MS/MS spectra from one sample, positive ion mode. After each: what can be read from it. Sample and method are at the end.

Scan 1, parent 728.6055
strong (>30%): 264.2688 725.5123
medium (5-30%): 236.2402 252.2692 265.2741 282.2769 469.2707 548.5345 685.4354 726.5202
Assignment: hexosylceramide; HexCer 18:1;O2/18:0; C42H81NO8; [M+H]+. RT 10.4 min.
Fragment ions: 252.2692 C17H34N+; 264.2688 C18H34N+; 282.2769 C18H36NO+

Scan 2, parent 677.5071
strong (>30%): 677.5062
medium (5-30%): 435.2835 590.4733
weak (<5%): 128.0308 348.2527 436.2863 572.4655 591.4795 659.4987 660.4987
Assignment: Likely formula C37H70N2O7 ([M+Na]+, ion C37H70N2NaO7+). Likely class: Carboxylic acids and derivatives. (p = 0.99). RT 10.1 min.
Candidates for C37H70N2O7 [M+Na]+, with the chance of each: CC(C)CCCCCCCCCCCC(=O)OC(CCCCCCCCCCCC(C)C)CC(=O)NCC(=O)NC(CO)C(=O)O: 0.48; NAGlySer 15:0/17:0, CCCCCCCCCCCCCCC(=O)OC(CCCCCCCC)CCCCCCCC(=O)NCC(=O)NC(CO)C(=O)O: 0.07; CCCC(C)CCCCCCCCCC(CC(=O)NCC(=O)NC(CO)C(=O)O)OC(=O)CCCCCCCCCCCC(C)C: 0.05; other: 0.40
Fragment ions: 128.0308 C3H7NNaO3+; 348.2527 C21H34NO3+; 435.2835 C22H40N2NaO5+; 659.4987 C37H68N2NaO6+ (H2O lost); 677.5062 C37H70N2NaO7+ (precursor)

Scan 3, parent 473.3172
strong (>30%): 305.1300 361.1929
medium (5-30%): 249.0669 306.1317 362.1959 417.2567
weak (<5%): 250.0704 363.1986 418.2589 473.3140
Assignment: Likely formula C29H45O3P ([M+H]+, ion C29H46O3P+). Likely class: Benzene and substituted derivatives. (p = 0.94). RT 9.2 min.
Candidates for C29H45O3P [M+H]+, with the chance of each: CC(C)(C)c1ccc(OP(C)(=O)Oc2ccc(C(C)(C)C)cc2C(C)(C)C)c(C(C)(C)C)c1: 0.25; bis(2,4-ditert-butylphenyl) methyl phosphite, COP(Oc1ccc(C(C)(C)C)cc1C(C)(C)C)Oc1ccc(C(C)(C)C)cc1C(C)(C)C: 0.14; Cc1cc(C(C)(C)C)c(OP(O)Oc2ccc(C(C)(C)C)cc2C(C)(C)C)c(C(C)(C)C)c1: 0.11; other: 0.50
Fragment ions: 249.0669 C13H14O3P+; 305.1300 C17H22O3P+ (C12H24 lost); 361.1929 C21H30O3P+ (C8H16 lost); 473.3140 C29H46O3P+ (precursor)

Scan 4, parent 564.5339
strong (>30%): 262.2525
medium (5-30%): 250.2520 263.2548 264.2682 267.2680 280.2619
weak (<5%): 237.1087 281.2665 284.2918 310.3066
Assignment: Likely formula C36H69NO3 ([M+H]+, ion C36H70NO3+). (p = 0.97). RT 10.8 min.
Fragment ions: 250.2520 C17H32N+; 262.2525 C18H32N+; 264.2682 C18H34N+; 267.2680 C18H35O+; 280.2619 C18H34NO+

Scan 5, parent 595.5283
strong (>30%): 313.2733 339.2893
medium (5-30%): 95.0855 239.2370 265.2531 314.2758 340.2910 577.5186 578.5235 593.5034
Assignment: Ion formula probably C37H71O5+. RT 10.4 min.
Fragment ions: 95.0855 C7H11+; 239.2370 C16H31O+; 265.2531 C18H33O+; 313.2733 C19H37O3+; 339.2893 C21H39O3+; 577.5186 C37H69O4+ (H2O lost)

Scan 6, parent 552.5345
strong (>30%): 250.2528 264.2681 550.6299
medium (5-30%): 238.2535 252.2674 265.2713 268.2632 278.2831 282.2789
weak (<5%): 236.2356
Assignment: Lipid: Cer 35:1;O2 (C35H69NO3, [M+H]+). Sum composition; the individual chains are not resolved. RT 11.0 min.
Fragment ions: 236.2356 C16H30N+; 238.2535 C16H32N+; 250.2528 C17H32N+; 252.2674 C17H34N+; 264.2681 C18H34N+; 268.2632 C17H34NO+; 278.2831 C19H36N+; 282.2789 C18H36NO+

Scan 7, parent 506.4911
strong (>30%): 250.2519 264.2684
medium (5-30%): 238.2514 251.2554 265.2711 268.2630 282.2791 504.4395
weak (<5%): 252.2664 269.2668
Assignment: Cer 33:1;O2, C33H65NO3, [M+H-H2O]+; ceramide by its class-specific fragments. Sum composition; the individual chains are not resolved. RT 10.4 min.
Fragment ions: 238.2514 C16H32N+; 250.2519 C17H32N+; 264.2684 C18H34N+; 268.2630 C17H34NO+; 282.2791 C18H36NO+

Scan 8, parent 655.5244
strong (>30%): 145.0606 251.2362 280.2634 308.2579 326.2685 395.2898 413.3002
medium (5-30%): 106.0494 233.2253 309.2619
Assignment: Likely formula C37H70N2O7 ([M+H]+, ion C37H71N2O7+). Likely class: Carboxylic acids and derivatives. (p = 1.00). RT 10.2 min.
Candidates for C37H70N2O7 [M+H]+, with the chance of each: CC(C)CCCCCCCCCCCC(=O)OC(CCCCCCCCCCCC(C)C)CC(=O)NCC(=O)NC(CO)C(=O)O: 0.49; NAGlySer 15:0/17:0, CCCCCCCCCCCCCCC(=O)OC(CCCCCCCC)CCCCCCCC(=O)NCC(=O)NC(CO)C(=O)O: 0.05; other: 0.46
Fragment ions: 106.0494 C3H8NO3+; 145.0606 C5H9N2O3+; 233.2253 C17H29+; 251.2362 C17H31O+; 280.2634 C18H34NO+; 308.2579 C19H34NO2+; 326.2685 C19H36NO3+; 395.2898 C22H39N2O4+; 413.3002 C22H41N2O5+

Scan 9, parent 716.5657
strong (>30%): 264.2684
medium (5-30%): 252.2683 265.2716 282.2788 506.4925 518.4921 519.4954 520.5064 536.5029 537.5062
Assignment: Likely formula C40H77NO9 ([M+H]+, ion C40H78NO9+). Likely class: Sphingolipids. (p = 1.00). RT 9.6 min.
Fragment ions: 252.2683 C17H34N+; 264.2684 C18H34N+; 282.2788 C18H36NO+; 506.4925 C33H64NO2+; 518.4921 C34H64NO2+ (C6H14O7 lost); 520.5064 C34H66NO2+ (C6H12O7 lost); 536.5029 C34H66NO3+ (C6H12O6 lost)

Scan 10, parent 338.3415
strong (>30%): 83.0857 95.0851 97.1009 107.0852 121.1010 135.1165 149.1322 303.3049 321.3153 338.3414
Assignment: Ion formula C22H44NO+; adduct and structure open. (p = 1.00). RT 9.2 min.
Fragment ions: 83.0857 C6H11+; 95.0851 C7H11+; 97.1009 C7H13+; 107.0852 C8H11+; 121.1010 C9H13+; 135.1165 C10H15+; 149.1322 C11H17+ (C11H27NO lost); 303.3049 C22H39+ (H2O + NH3 lost); 321.3153 C22H41O+ (NH3 lost); 338.3414 C22H44NO+ (precursor)

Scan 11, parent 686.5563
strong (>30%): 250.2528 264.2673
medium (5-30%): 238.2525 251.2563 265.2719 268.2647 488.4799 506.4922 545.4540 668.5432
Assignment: Level 3: HexCer 33:1;O2 | C39H75NO8 | [M+H]+. RT 9.5 min.
Fragment ions: 238.2525 C16H32N+; 250.2528 C17H32N+; 264.2673 C18H34N+; 488.4799 C33H62NO+ (C6H14O7 lost); 506.4922 C33H64NO2+ (C6H12O6 lost); 668.5432 C39H74NO7+ (H2O lost)

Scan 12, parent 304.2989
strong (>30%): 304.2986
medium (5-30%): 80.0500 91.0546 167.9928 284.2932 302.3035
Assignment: Ion formula C21H38N+; adduct and structure open. (p = 0.92). RT 11.1 min.
Fragment ions: 80.0500 C5H6N+; 91.0546 C7H7+; 304.2986 C21H38N+ (precursor)

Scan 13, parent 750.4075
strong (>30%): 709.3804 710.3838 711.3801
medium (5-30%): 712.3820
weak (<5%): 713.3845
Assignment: The ion is best explained as C42H50F2N9O2+. RT 12.1 min.
Fragment ions: 709.3804 C40H47F2N8O2+ (C2H3N lost)

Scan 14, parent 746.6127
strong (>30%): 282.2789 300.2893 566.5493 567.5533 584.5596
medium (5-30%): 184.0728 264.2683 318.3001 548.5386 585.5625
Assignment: Likely formula C42H83NO9 ([M+H]+, ion C42H84NO9+). Likely class: Fatty Acyls. (p = 0.98). RT 10.0 min.
Fragment ions: 184.0728 C9H12O4+•; 264.2683 C18H34N+; 282.2789 C18H36NO+; 300.2893 C18H38NO2+; 318.3001 C18H40NO3+; 548.5386 C36H70NO2+ (C6H14O7 lost); 566.5493 C36H72NO3+ (C6H12O6 lost); 584.5596 C36H74NO4+ (C6H10O5 lost)

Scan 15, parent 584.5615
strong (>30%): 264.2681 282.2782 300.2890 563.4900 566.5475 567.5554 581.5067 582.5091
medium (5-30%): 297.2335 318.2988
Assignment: Likely formula C36H73NO4 ([M+H]+, ion C36H74NO4+). (p = 0.96). RT 10.9 min.
Fragment ions: 264.2681 C18H34N+; 282.2782 C18H36NO+; 300.2890 C18H38NO2+; 318.2988 C18H40NO3+; 566.5475 C36H72NO3+ (H2O lost)

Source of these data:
Species: Homo sapiens
MS platform: maXis
Time: time point 9
Extract: methanol
Material: saliva
Data set: SEED - Saliva Metabolomics
